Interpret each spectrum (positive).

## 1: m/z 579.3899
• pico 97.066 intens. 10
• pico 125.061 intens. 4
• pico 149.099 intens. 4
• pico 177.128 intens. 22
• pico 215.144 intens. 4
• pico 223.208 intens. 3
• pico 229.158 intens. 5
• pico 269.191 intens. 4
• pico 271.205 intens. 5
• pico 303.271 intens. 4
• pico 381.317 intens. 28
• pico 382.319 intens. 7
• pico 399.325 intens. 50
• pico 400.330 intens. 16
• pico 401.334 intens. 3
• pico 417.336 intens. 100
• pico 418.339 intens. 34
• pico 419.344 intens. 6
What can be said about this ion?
C33H55O8+; most likely C33H54O8 as [M+H]+. No structure assigned. Class: Steroids and steroid derivatives. tR 355 s.
Annotated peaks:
- 417.336: C27H45O3+
- 399.325: C27H43O2+
- 381.317: C27H41O+
- 271.205: C19H27O+
- 229.158: C16H21O+
- 177.128: C12H17O+
- 97.066: C6H9O+

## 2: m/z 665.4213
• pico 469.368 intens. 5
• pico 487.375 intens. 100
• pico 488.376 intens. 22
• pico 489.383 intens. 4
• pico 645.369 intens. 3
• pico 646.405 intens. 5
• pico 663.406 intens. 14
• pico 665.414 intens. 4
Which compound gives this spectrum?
Not annotated. tR 369 s.

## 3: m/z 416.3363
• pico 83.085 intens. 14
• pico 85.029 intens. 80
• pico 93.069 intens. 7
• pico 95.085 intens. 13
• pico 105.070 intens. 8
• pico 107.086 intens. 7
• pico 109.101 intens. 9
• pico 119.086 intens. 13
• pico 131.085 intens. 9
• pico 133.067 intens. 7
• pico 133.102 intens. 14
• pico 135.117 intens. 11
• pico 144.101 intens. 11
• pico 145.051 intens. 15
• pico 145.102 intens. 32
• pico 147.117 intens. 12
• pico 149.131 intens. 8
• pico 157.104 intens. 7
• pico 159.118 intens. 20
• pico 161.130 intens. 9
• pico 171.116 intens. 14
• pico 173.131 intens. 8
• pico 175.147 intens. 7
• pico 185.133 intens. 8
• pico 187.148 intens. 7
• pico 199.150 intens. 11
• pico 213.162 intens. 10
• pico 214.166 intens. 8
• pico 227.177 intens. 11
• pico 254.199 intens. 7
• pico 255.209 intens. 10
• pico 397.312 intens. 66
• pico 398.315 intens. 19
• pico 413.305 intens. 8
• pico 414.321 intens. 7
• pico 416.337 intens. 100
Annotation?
Fragments are those of a acylcarnitine. Mass fits CAR 16:0;O, C23H45NO5, as [M+H]+. Only the carbons, unsaturation and extra oxygens of the chain are known. tR 372 s.
Annotated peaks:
- 416.337: C23H46NO5+ (precursor)
- 187.148: C14H19+
- 185.133: C14H17+
- 147.117: C11H15+
- 145.102: C11H13+
- 145.051: C6H9O4+
- 144.101: C7H14NO2+
- 135.117: C10H15+
- 133.102: C10H13+
- 131.085: C10H11+
- 119.086: C9H11+
- 109.101: C8H13+
- 107.086: C8H11+
- 105.070: C8H9+
- 85.029: C4H5O2+
- 83.085: C6H11+

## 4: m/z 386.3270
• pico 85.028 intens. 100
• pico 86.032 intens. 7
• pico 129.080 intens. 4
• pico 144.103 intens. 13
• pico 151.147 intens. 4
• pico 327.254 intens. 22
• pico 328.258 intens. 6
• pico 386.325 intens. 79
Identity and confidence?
CAR 15:0, C22H43NO4, [M+H]+; acylcarnitine by its class-specific fragments. tR 376 s.
Annotated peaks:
- 327.254: C19H35O4+ (C3H9N lost)
- 144.103: C7H14NO2+
- 85.028: C4H5O2+

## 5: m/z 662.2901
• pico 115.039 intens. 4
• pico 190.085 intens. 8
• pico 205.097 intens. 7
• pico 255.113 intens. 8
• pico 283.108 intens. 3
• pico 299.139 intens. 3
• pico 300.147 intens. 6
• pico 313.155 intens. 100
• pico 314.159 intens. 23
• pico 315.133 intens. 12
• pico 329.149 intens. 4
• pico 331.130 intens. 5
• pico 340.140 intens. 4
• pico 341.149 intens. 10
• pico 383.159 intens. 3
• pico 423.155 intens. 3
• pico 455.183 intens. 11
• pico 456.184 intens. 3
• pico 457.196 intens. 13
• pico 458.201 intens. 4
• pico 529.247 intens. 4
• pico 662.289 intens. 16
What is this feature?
Not annotated. tR 380 s.

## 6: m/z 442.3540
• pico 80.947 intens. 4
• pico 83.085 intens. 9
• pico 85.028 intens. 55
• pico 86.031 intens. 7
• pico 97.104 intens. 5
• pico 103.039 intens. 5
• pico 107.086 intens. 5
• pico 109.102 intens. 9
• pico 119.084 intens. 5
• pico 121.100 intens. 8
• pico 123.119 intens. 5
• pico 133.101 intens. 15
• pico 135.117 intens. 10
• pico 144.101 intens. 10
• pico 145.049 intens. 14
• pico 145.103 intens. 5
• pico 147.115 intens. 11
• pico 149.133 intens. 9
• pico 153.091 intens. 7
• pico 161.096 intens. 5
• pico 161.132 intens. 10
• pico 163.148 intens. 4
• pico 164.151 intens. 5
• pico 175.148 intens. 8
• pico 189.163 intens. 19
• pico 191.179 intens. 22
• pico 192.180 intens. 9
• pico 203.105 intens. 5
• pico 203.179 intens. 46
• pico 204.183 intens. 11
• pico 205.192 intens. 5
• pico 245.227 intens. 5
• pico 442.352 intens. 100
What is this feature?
Level 3: CAR 18:1;O | C25H47NO5 | [M+H]+. tR 382 s.
Annotated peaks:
- 442.352: C25H48NO5+ (precursor)
- 203.179: C15H23+
- 191.179: C14H23+
- 189.163: C14H21+
- 175.148: C13H19+
- 163.148: C12H19+
- 161.096: C11H13O+
- 153.091: C9H13O2+
- 149.133: C11H17+
- 145.049: C6H9O4+
- 144.101: C7H14NO2+
- 135.117: C10H15+
- 133.101: C10H13+
- 109.102: C8H13+
- 107.086: C8H11+
- 103.039: C4H7O3+
- 85.028: C4H5O2+
- 83.085: C6H11+

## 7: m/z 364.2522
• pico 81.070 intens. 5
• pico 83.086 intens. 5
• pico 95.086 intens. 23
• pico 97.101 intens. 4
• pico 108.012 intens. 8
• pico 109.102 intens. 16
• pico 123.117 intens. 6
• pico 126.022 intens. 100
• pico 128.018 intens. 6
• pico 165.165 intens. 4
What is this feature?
[M+H]+ of Tau-C16:0 (C18H37NO4S); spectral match. CCCCCCCCCCCCCCCC(=O)NCCS(=O)(=O)O Branching and double-bond position are not determined by this spectrum. Class: Lipids and lipid-like molecules > Fatty Acyls. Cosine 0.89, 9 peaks. tR 400 s.
Annotated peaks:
- 126.022: C2H8NO3S+
- 123.117: C9H15+
- 109.102: C8H13+
- 108.012: C2H6NO2S+
- 97.101: C7H13+
- 95.086: C7H11+
- 83.086: C6H11+
- 81.070: C6H9+

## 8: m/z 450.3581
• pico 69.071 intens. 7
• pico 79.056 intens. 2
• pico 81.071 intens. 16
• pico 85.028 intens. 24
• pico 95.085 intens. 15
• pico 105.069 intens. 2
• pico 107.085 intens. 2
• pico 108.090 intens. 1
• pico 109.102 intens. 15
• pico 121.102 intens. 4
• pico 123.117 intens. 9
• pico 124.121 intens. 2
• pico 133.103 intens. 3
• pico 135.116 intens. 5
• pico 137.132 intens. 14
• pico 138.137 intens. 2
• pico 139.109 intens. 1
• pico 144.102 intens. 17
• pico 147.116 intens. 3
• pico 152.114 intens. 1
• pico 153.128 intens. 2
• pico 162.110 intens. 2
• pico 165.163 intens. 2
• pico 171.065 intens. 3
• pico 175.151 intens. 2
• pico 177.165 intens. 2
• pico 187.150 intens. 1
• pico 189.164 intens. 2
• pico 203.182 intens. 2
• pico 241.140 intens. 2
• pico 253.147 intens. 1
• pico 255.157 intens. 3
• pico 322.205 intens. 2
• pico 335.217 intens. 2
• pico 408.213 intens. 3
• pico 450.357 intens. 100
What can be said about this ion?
Composition C27H48NO4+; not identified further. Class: Prenol lipids. tR 402 s.
Annotated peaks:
- 450.357: C27H48NO4+ (precursor)
- 189.164: C14H21+
- 177.165: C13H21+
- 171.065: C8H11O4+
- 165.163: C12H21+
- 153.128: C10H17O+
- 144.102: C7H14NO2+
- 137.132: C10H17+
- 123.117: C9H15+
- 121.102: C9H13+
- 109.102: C8H13+
- 107.085: C8H11+
- 95.085: C7H11+
- 85.028: C4H5O2+
- 81.071: C6H9+
- 69.071: C5H9+

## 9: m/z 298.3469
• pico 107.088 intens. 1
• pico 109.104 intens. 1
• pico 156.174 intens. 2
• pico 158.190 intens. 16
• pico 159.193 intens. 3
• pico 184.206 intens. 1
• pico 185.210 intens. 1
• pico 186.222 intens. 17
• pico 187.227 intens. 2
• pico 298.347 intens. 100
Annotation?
Composition C20H44N+; not identified further. Class: Organonitrogen compounds. tR 408 s.
Annotated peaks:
- 298.347: C20H44N+ (precursor)
- 186.222: C12H28N+
- 184.206: C12H26N+
- 158.190: C10H24N+
- 156.174: C10H22N+

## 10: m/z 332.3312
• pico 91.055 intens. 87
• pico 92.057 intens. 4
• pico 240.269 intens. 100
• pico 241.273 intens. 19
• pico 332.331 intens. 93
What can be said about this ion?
Benzyl-dimethyl-tetradecylammonium, CCCCCCCCCCCCCC[N+](C)(C)Cc1ccccc1 or a close isomer (C23H42N, [M]+). Class: Benzene and substituted derivatives. tR 423 s.
Annotated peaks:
- 332.331: C23H42N+ (precursor)
- 240.269: C16H34N+ (C7H8 lost)
- 91.055: C7H7+
Chance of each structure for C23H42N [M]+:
- Benzyl-dimethyl-tetradecylammonium, CCCCCCCCCCCCCC[N+](C)(C)Cc1ccccc1 (97%)
- other (3%)

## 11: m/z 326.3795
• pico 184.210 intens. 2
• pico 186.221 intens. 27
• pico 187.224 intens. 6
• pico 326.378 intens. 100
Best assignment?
Didecyl-dimethylammonium, CCCCCCCCCC[N+](C)(C)CCCCCCCCCC or a close isomer (C22H48N, [M]+). Class: Organonitrogen compounds. tR 446 s.
Annotated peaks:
- 326.378: C22H48N+ (precursor)
- 186.221: C12H28N+
Chance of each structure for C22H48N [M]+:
- Didecyl-dimethylammonium, CCCCCCCCCC[N+](C)(C)CCCCCCCCCC (96%)
- other (4%)

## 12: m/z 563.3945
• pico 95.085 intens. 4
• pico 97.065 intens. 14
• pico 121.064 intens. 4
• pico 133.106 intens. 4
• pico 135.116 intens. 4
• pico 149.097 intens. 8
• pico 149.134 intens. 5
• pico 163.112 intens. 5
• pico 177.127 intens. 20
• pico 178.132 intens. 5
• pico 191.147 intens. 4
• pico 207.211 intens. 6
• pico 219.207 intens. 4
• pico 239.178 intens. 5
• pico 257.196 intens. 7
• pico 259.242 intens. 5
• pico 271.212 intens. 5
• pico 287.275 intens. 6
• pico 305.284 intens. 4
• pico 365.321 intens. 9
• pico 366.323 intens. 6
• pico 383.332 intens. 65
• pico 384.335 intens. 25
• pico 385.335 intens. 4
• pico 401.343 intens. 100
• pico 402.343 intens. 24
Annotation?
C33H55O7+; most likely C33H54O7 as [M+H]+. No structure assigned. Class: Steroids and steroid derivatives. tR 449 s.
Annotated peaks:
- 401.343: C27H45O2+
- 383.332: C27H43O+
- 365.321: C27H41+
- 287.275: C21H35+
- 259.242: C19H31+
- 207.211: C15H27+
- 177.127: C12H17O+
- 163.112: C11H15O+
- 149.097: C10H13O+
- 135.116: C10H15+
- 97.065: C6H9O+

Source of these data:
Species: Acinonyx jubatus
MS platform: maXis
Sample metadata: method: C18 positive ESI maXis; health: healthy; material: feces; treatment: original diet (Special Beef)
Data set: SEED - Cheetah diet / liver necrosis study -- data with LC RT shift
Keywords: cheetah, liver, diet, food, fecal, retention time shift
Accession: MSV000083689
